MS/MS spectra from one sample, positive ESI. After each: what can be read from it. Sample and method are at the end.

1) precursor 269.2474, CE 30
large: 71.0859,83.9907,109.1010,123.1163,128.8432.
The ion is C17H33O2+. (p = 0.96). Retention 2.9 min.
Peak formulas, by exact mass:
  m/z 123.1163 C9H15+
  m/z 109.1010 C8H13+
  m/z 71.0859 C5H11+
Possible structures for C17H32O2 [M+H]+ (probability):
  2,4-Heptadecanedione, CCCCCCCCCCCCCC(=O)CC(C)=O 0.07
  [(Z)-7-methyltetradec-1-enyl] acetate, CCCCCCCC(C)CCCCC=COC(C)=O 0.06
  2-cyclohexyl-1-(1-ethoxy-3-methylcyclohexyl)ethanol, CCOC1(C(O)CC2CCCCC2)CCCC(C)C1 0.05
  2,6-dimethyl-9,9-di(propan-2-yloxy)nona-2,6-diene, CC(C)=CCCC(C)=CCC(OC(C)C)OC(C)C 0.04
  none of these 0.78

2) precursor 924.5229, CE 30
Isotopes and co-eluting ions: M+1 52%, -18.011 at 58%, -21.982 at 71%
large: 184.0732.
Unknown. Retention 2.9 min.

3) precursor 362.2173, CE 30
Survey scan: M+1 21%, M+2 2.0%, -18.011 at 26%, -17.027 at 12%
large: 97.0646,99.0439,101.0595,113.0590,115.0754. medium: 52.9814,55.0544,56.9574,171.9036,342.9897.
The ion is C17H32NO7+. (p = 0.97). Retention 3.0 min.
Peak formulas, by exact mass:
  m/z 115.0754 C6H11O2+
  m/z 113.0590 C6H9O2+
  m/z 101.0595 C5H9O2+
  m/z 99.0439 C5H7O2+
  m/z 97.0646 C6H9O+
  m/z 55.0544 C4H7+
Possible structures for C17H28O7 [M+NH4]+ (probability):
  [6-oxo-6-(2-prop-2-enoyloxyethoxy)hexyl] 6-hydroxyhexanoate, C=CC(=O)OCCOC(=O)CCCCCOC(=O)CCCCCO 0.11
  C=CC(=O)OCCCOC(C1COC(C)(C)O1)C1COC(C)(C)O1 0.04
  none of these 0.85

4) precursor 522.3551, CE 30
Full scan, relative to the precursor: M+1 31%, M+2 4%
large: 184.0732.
The ion is C26H53NO7P+. (p = 1.00). Retention 3.0 min.
Peak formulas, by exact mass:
  m/z 184.0732 C5H15NO4P+

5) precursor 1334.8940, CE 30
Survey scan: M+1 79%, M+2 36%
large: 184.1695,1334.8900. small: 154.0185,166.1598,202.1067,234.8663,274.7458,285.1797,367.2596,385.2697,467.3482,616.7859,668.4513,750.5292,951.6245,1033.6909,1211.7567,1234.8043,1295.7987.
Unassigned. Retention 3.0 min.

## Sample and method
Acquired on: Thermo Orbitrap ID-X Tribrid
Run type: pooled QC
Method: positive mode lipidomics, C18
Run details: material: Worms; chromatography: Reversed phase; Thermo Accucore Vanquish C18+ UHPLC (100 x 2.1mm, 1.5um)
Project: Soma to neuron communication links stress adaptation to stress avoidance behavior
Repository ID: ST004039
